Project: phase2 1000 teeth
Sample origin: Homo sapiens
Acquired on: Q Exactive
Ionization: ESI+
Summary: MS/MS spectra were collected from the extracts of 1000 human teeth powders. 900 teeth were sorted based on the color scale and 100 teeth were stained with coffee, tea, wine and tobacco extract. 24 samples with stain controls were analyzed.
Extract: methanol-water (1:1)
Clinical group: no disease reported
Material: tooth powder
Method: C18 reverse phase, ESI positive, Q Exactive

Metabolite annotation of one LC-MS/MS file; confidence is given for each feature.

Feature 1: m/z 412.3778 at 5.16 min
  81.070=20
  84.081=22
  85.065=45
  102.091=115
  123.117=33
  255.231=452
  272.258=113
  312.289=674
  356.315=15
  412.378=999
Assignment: Likely formula C25H49NO3 ([M+H]+, ion C25H50NO3+).
Chance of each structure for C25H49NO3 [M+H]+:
  0.18 CCCCCCCCCCCCCC(=O)OCCN1C(C)(C)CC(O)CC1(C)C (in silico)
  0.82 something else
Annotated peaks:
  412.378: C25H50NO3+ (precursor)
  312.289: C19H38NO2+ loss of C6H12O
  272.258: C16H34NO2+ loss of C9H16O
  255.231: C16H31O2+ loss of C9H19NO
  123.117: C9H15+
  102.091: C5H12NO+
  85.065: C5H9O+

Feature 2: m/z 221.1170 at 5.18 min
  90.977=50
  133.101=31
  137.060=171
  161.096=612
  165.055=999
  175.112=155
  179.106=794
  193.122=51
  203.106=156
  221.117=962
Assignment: Composition C13H17O3+; not identified further.
Annotated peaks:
  221.117: C13H17O3+ (precursor)
  203.106: C13H15O2+ loss of H2O
  193.122: C12H17O2+ loss of CO
  179.106: C11H15O2+ loss of C2H2O
  175.112: C12H15O+ loss of CH2O2
  165.055: C9H9O3+ loss of C4H8
  161.096: C11H13O+ loss of C2H4O2
  137.060: C8H9O2+ loss of C5H8O

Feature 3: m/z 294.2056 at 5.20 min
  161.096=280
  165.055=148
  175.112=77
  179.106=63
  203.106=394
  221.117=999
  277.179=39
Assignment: Composition C17H28NO3+; not identified further.
Annotated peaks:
  221.117: C13H17O3+ loss of C4H11N
  179.106: C11H15O2+ loss of C6H13NO
  175.112: C12H15O+ loss of C5H13NO2
  165.055: C9H9O3+ loss of C8H19N
  161.096: C11H13O+ loss of C6H15NO2

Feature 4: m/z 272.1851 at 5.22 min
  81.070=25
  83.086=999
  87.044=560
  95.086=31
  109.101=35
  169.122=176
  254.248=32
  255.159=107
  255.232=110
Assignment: Composition C14H26NO4+; not identified further.
Annotated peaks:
  255.159: C14H23O4+ loss of NH3
  169.122: C10H17O2+ loss of C4H9NO2
  87.044: C4H7O2+ loss of C10H19NO2
  83.086: C6H11+ loss of C8H15NO4

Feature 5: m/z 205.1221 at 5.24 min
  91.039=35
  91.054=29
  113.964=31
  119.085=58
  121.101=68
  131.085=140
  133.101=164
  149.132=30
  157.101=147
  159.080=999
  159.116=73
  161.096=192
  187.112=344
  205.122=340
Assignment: Composition C13H17O2+; not identified further.
Annotated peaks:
  205.122: C13H17O2+ (precursor)
  187.112: C13H15O+ loss of H2O
  161.096: C11H13O+ loss of C2H4O
  159.116: C12H15+ loss of CH2O2
  159.080: C11H11O+ loss of C2H6O
  157.101: C12H13+ loss of CH4O2
  133.101: C10H13+ loss of C3H4O2
  131.085: C10H11+ loss of C3H6O2
  121.101: C9H13+ loss of C4H4O2
  119.085: C9H11+ loss of C4H6O2

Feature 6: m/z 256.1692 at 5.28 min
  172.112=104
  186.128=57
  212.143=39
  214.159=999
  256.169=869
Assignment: Composition C17H22NO+; not identified further.
Annotated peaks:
  256.169: C17H22NO+ (precursor)
  214.159: C15H20N+ loss of C2H2O
  186.128: C13H16N+ loss of C4H6O
  172.112: C12H14N+ loss of C5H8O

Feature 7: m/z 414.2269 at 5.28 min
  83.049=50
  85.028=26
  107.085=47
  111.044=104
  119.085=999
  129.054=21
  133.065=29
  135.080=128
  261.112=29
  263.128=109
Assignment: Composition C24H32NO5+; not identified further.
Annotated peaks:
  263.128: C15H19O4+ loss of C9H13NO
  135.080: C9H11O+
  119.085: C9H11+
  111.044: C6H7O2+
  107.085: C8H11+
  83.049: C5H7O+

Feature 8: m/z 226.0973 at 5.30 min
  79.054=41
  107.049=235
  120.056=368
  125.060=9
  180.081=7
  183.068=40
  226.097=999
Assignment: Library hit: Drometrizole; C13H11N3O; [M+H]+; Cc1ccc(O)c(-n2nc3ccccc3n2)c1. No standard was run, so an isomer is possible.
Annotated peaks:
  226.097: C13H12N3O+ (precursor)
  183.068: C12H9NO+•
  120.056: C6H6N3+ (piece *n1nc2ccccc2n1)
  107.049: C7H7O+ (piece *c1cc(C)ccc1O)
  79.054: C6H7+ loss of C7H5N3O
